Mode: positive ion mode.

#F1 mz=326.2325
55.055; 6.43 C4H7+
55.935; 7.01
57.071; 10.83 C4H9+
69.034; 5.29 C4H5O+
74.097; 100.00
81.070; 6.38 C6H9+
95.086; 8.73 C7H11+
105.070; 5.53 C8H9+
107.050; 5.29 C7H7O+
107.086; 7.70 C8H11+
109.065; 7.24 C7H9O+
109.101; 5.47 C8H13+
119.085; 5.27 C9H11+
121.102; 5.33
139.076; 4.86 C8H11O2+
147.080; 5.17 C10H11O+
183.117; 4.98
185.096; 4.85
187.111; 10.29
239.140; 5.01
280.899; 10.99
283.169; 8.28
The ion is C18H32NO4+. (p = 0.97). tR 273 s.

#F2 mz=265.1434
74.097; 21.92
81.071; 26.29 C6H9+
93.070; 23.33 C7H9+
95.086; 24.35 C7H11+
105.070; 33.23 C8H9+
107.086; 22.81 C8H11+
109.101; 21.73 C8H13+
121.101; 53.17
126.972; 35.42
133.101; 21.20
159.117; 50.78 C12H15+
173.133; 29.15 C13H17+ (C2H4O4 lost)
185.133; 56.98 C14H17+ (CH4O4 lost)
201.127; 35.79 C14H17O+ (CH2O2 + H2O lost)
203.143; 100.00 C14H19O+ (CH2O3 lost)
217.874; 28.30
219.138; 39.99 C14H19O2+ (CH2O2 lost)
221.153; 34.99 C14H21O2+ (CO2 lost)
225.127; 22.47
247.132; 34.28
256.939; 26.51
265.142; 46.12 C15H21O4+ precursor
The ion is C15H21O4+. (p = 1.00). tR 280 s.

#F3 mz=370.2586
57.071; 11.29 C4H9+
73.047; 4.75
74.097; 100.00
75.100; 2.86
81.071; 2.54
83.050; 2.79
89.060; 1.98
91.058; 7.81
95.086; 2.27
97.065; 1.70
107.086; 1.91
113.060; 1.76
119.085; 1.82
121.065; 2.11
131.085; 2.21
133.065; 2.78
133.101; 2.07
139.075; 1.76
216.929; 10.55
285.010; 4.23
289.144; 1.69
303.323; 2.57
The ion is C20H36NO5+. (p = 0.96). tR 307 s.

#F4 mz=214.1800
55.055; 11.18 C4H7+
67.055; 25.85 C5H7+
69.071; 21.90 C5H9+
74.097; 11.49
81.070; 48.75 C6H9+
83.086; 18.30 C6H11+
85.065; 13.43 C5H9O+
93.070; 9.01 C7H9+
95.086; 100.00 C7H11+
97.065; 8.54 C6H9O+
109.101; 24.51 C8H13+
111.044; 9.67 C6H7O2+
119.085; 12.03 C9H11+ (C3H13NO2 lost)
133.101; 11.93
141.000; 8.38
155.070; 8.47
159.117; 8.83
161.132; 26.56 C12H17+ (2 H2O + NH3 lost)
176.974; 28.59
179.142; 8.40
194.943; 9.94
204.968; 34.89
C12H24NO2+; most likely C12H20O2 as [M+NH4]+. No structure assigned. (p = 0.96). tR 317 s.

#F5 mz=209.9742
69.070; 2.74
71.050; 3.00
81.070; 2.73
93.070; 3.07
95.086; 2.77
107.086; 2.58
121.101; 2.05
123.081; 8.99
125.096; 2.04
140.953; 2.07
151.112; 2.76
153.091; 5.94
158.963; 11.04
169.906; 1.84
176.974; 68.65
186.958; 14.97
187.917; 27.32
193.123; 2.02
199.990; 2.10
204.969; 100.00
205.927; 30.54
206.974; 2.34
Not annotated. tR 317 s.

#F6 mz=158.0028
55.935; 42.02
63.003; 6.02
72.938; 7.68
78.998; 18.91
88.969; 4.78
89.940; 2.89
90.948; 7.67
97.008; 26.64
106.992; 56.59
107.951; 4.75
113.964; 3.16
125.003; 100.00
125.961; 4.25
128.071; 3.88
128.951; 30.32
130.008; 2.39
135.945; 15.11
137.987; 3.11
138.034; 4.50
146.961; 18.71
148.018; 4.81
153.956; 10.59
Unassigned. tR 322 s.

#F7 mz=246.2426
55.935; 1.45
57.071; 5.84 C4H9+
59.050; 2.24 C3H7O+
69.070; 5.39 C5H9+
70.066; 6.08
71.086; 2.32 C5H11+
85.102; 1.57 C6H13+
88.076; 14.83
95.086; 1.23 C7H11+
102.092; 4.11
105.070; 1.14
106.087; 9.90
119.086; 1.20
124.087; 2.65
145.101; 1.23
202.217; 1.26 C12H28NO+ (C2H4O lost)
203.143; 1.12
223.919; 1.09
224.927; 4.24
228.232; 7.70 C14H30NO+ (H2O lost)
229.235; 1.26
246.243; 100.00 C14H32NO2+ precursor
The ion is C14H32NO2+. (p = 1.00). tR 327 s.

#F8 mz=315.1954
69.070; 18.59 C5H9+
74.097; 71.63
95.086; 26.66 C7H11+
107.086; 30.20 C8H11+
109.101; 22.63 C8H13+
121.101; 23.84
133.101; 24.07
145.101; 22.08 C11H13+
147.080; 27.86 C10H11O+
149.096; 33.30 C10H13O+
161.096; 29.20 C11H13O+
187.112; 100.00 C13H15O+
188.115; 19.54
189.054; 86.62 C11H9O3+
195.117; 25.42 C15H15+
199.111; 19.07 C14H15O+
209.133; 19.37 C16H17+
213.127; 23.78
251.178; 35.94
269.190; 53.32 C19H25O+ (CH2O2 lost)
271.205; 18.99
315.195; 88.38 C20H27O3+ precursor
The ion is C20H27O3+. (p = 1.00). tR 334 s.
Structure candidates for C20H26O3 [M+H]+, most likely first: CC(C)c1ccc2c(c1)C(=O)CC1C(C)(C(=O)O)CCCC21C: 0.20; 12-Oxograndiflorenic acid, C=C1CC23CCC4C(C)(C(=O)O)CCCC4(C)C2=CC(=O)C1C3: 0.09; none of these: 0.71

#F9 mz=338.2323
57.071; 10.57 C4H9+
60.045; 3.07
67.055; 3.01
69.070; 3.36
71.050; 3.16
74.097; 100.00
75.100; 5.72
81.070; 6.63 C6H9+
85.065; 3.82
89.060; 3.71
93.070; 4.35 C7H9+
95.086; 3.99
97.065; 2.71
99.044; 2.63
105.070; 2.91
107.086; 2.61
109.065; 3.59
109.101; 3.90
123.081; 3.13
137.060; 5.97 C8H9O2+
147.117; 3.05
296.905; 2.74
The ion is C19H32NO4+. (p = 1.00). tR 336 s.

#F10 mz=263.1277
81.070; 17.42 C6H9+
93.070; 14.14 C7H9+
95.086; 22.61 C7H11+
105.070; 17.09 C8H9+
107.086; 13.10 C8H11+
109.101; 14.51 C8H13+
119.086; 14.34 C9H11+
121.101; 14.90
126.972; 12.24
131.085; 12.35 C10H11+
145.101; 11.70 C11H13+
159.117; 14.95 C12H15+
161.060; 17.96 C10H9O2+
161.096; 13.15 C11H13O+
171.117; 20.73 C13H15+ (C2H4O4 lost)
173.132; 13.13 C13H17+ (C2H2O4 lost)
199.113; 20.91 C14H15O+ (CH2O2 + H2O lost)
205.122; 14.66 C13H17O2+ (C2H2O2 lost)
217.122; 38.40 C14H17O2+ (CH2O2 lost)
219.138; 14.67 C14H19O2+ (CO2 lost)
222.961; 11.65
263.127; 100.00 C15H19O4+ precursor
The ion is C15H19O4+. (p = 1.00). tR 336 s.

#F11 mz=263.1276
69.070; 9.55 C5H9+
81.071; 16.16 C6H9+
93.070; 8.63 C7H9+
95.086; 9.23 C7H11+
107.086; 7.52 C8H11+
119.086; 7.34 C9H11+
121.029; 9.89 C7H5O2+
126.972; 7.76
133.065; 8.06 C9H9O+
135.044; 29.57 C8H7O2+
147.044; 8.30 C9H7O2+
147.080; 12.83 C10H11O+
149.060; 11.49 C9H9O2+
161.060; 41.97 C10H9O2+
171.116; 11.24 C13H15+ (C2H4O4 lost)
175.075; 9.20 C11H11O2+ (C4H8O2 lost)
189.127; 15.03 C13H17O+ (C2H2O3 lost)
199.112; 38.94 C14H15O+ (CH2O2 + H2O lost)
217.122; 100.00 C14H17O2+ (CH2O2 lost)
218.125; 16.55
222.961; 8.81
263.127; 51.46 C15H19O4+ precursor
C15H19O4+; most likely C15H18O4 as [M+H]+. No structure assigned. (p = 0.98). tR 345 s.
Structure candidates for C15H18O4 [M+H]+, most likely first: CC1(C(=O)O)CCCC2(C)c3cocc3C(=O)CC12: 0.26; CC1(C)CCCC2(C(=O)O)c3occc3C(=O)CC12 (in silico): 0.06; none of these: 0.68

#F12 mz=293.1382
57.070; 2.86 C4H9+
69.070; 3.99 C5H9+
74.097; 6.09
81.070; 6.29 C6H9+
93.070; 4.86 C7H9+
95.049; 3.16 C6H7O+
95.086; 4.29 C7H11+
97.065; 3.03 C6H9O+
105.070; 4.37 C8H9+
107.050; 9.96 C7H7O+
107.086; 5.06 C8H11+
109.065; 4.31 C7H9O+
109.101; 2.97 C8H13+
119.085; 3.82 C9H11+
121.101; 4.47
123.117; 3.49 C9H15+
159.117; 3.70 C12H15+
218.160; 8.64
233.117; 2.95
275.128; 54.64 C16H19O4+ (H2O lost)
276.131; 11.38
293.138; 100.00 C16H21O5+ precursor
The ion is C16H21O5+. (p = 0.99). tR 347 s.

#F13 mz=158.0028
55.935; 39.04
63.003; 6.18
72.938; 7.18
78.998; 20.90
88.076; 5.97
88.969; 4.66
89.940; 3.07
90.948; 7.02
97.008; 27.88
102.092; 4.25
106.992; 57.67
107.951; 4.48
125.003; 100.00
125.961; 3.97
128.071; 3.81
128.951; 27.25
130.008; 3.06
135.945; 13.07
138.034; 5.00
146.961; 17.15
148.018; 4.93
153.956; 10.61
No confident match or formula. tR 351 s.

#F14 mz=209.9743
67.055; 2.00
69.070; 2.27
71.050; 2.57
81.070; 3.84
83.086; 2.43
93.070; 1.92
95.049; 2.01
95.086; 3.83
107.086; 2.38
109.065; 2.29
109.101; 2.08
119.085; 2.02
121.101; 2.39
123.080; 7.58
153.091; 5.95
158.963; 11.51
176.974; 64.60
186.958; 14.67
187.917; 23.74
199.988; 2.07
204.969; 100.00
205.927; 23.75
Unknown. tR 354 s.

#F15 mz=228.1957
55.055; 32.20 C4H7+
57.071; 25.37 C4H9+
67.055; 43.04 C5H7+
69.070; 41.33 C5H9+
81.070; 62.94 C6H9+
83.086; 68.31 C6H11+
93.070; 17.91 C7H9+
95.086; 100.00 C7H11+
96.089; 11.76
97.065; 11.51 C6H9O+
97.102; 28.32 C7H13+
109.101; 53.66 C8H13+
119.085; 11.15 C9H11+
133.101; 14.10
163.940; 11.11
171.117; 24.88
175.016; 17.04
175.148; 30.27 C13H19+ (2 H2O + NH3 lost)
176.974; 18.59
193.159; 10.64 C13H21O+ (H2O + NH3 lost)
204.968; 62.55
218.000; 11.44
C13H26NO2+; most likely C13H22O2 as [M+NH4]+. No structure assigned. (p = 0.92). tR 356 s.

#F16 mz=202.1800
57.071; 20.61 C4H9+
62.061; 13.50 C2H8NO+
71.086; 14.40 C5H11+
72.045; 14.40 C3H6NO+
95.086; 4.87 C7H11+
113.963; 5.36
119.085; 5.49
120.056; 9.50
128.950; 7.57
133.101; 4.45
145.101; 4.86
156.174; 11.22 C10H22N+ (CH2O2 lost)
156.974; 5.63
159.116; 5.21
174.185; 100.00 C10H24NO+ (CO lost)
175.189; 9.36
178.969; 19.04
179.990; 11.46
184.169; 33.96 C11H22NO+ (H2O lost)
185.172; 5.02
198.001; 8.16
202.180; 18.88 C11H24NO2+ precursor
The ion is C11H24NO2+. (p = 0.98). tR 360 s.

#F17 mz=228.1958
55.055; 23.25 C4H7+
67.055; 34.47 C5H7+
69.070; 23.24 C5H9+
81.070; 46.19 C6H9+
83.086; 37.57 C6H11+
93.070; 10.62 C7H9+
95.086; 100.00 C7H11+
96.089; 7.64
97.065; 7.59 C6H9O+
97.102; 24.08 C7H13+
107.086; 8.27 C8H11+
109.101; 55.76 C8H13+
111.081; 7.36 C7H11O+
119.086; 12.96 C9H11+
123.117; 7.37 C9H15+
133.101; 14.62
147.117; 8.73 C11H15+ (C2H11NO2 lost)
151.148; 7.84 C11H19+ (C2H7NO2 lost)
175.148; 28.86 C13H19+ (2 H2O + NH3 lost)
176.974; 8.44
193.159; 9.43 C13H21O+ (H2O + NH3 lost)
204.969; 24.43
The ion is C13H26NO2+. Class: Fatty Acyls. (p = 1.00). tR 368 s.

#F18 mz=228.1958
55.055; 25.12 C4H7+
57.070; 7.51 C4H9+
67.055; 42.53 C5H7+
69.071; 23.56 C5H9+
79.055; 6.38 C6H7+
81.070; 48.66 C6H9+
83.086; 42.87 C6H11+
85.065; 8.66 C5H9O+
93.070; 11.72 C7H9+
95.086; 100.00 C7H11+
97.102; 21.19 C7H13+
107.085; 6.77 C8H11+
109.102; 54.15 C8H13+
119.086; 13.06 C9H11+
123.117; 10.05 C9H15+
133.101; 13.54
147.116; 7.44
151.147; 7.80 C11H19+ (C2H7NO2 lost)
175.148; 28.66 C13H19+ (2 H2O + NH3 lost)
176.974; 10.94
193.158; 8.18 C13H21O+ (H2O + NH3 lost)
204.969; 28.81
The ion is C13H26NO2+. (p = 1.00). tR 373 s.

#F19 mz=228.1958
55.055; 27.83 C4H7+
55.935; 12.83
57.071; 12.30 C4H9+
67.055; 44.48 C5H7+
69.070; 23.97 C5H9+
81.070; 50.00 C6H9+
83.086; 49.34 C6H11+
93.070; 11.63 C7H9+
95.086; 100.00 C7H11+
96.089; 9.44
97.065; 8.91 C6H9O+
97.102; 21.07 C7H13+
109.101; 61.96 C8H13+
119.085; 14.44 C9H11+
133.101; 13.98
147.117; 10.79 C11H15+ (C2H11NO2 lost)
175.148; 30.76 C13H19+ (2 H2O + NH3 lost)
176.974; 14.66
186.958; 9.81
193.158; 9.91 C13H21O+ (H2O + NH3 lost)
204.969; 41.58
218.001; 9.52
The ion is C13H26NO2+. (p = 1.00). tR 379 s.

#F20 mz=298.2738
55.055; 37.99 C4H7+
57.071; 83.94 C4H9+
67.055; 40.28 C5H7+
69.070; 100.00 C5H9+
71.086; 65.48 C5H11+
74.097; 33.54 C4H12N+
81.070; 97.51 C6H9+
83.086; 81.01 C6H11+
85.102; 23.78 C6H13+
93.070; 28.00 C7H9+
95.086; 96.63 C7H11+
97.102; 71.39 C7H13+
109.101; 64.70 C8H13+
119.086; 25.37 C9H11+
123.117; 35.94 C9H15+
133.101; 51.86
141.127; 23.00 C9H17O+
147.117; 29.52 C11H15+
155.143; 27.15 C10H19O+
219.037; 25.78
245.228; 25.32 C18H29+ (2 H2O + NH3 lost)
253.195; 32.81
The ion is C18H36NO2+. (p = 1.00). tR 438 s.

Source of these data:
Source given for the study: environmental samples
Instrument: Q Exactive HF
Preparation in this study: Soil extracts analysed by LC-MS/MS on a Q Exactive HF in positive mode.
This injection: method: positive mode LC-MS/MS, Q Exactive HF; setting: forest; material: forest soil
Study: Tuebingen Forest Soil Meta-Metabolome
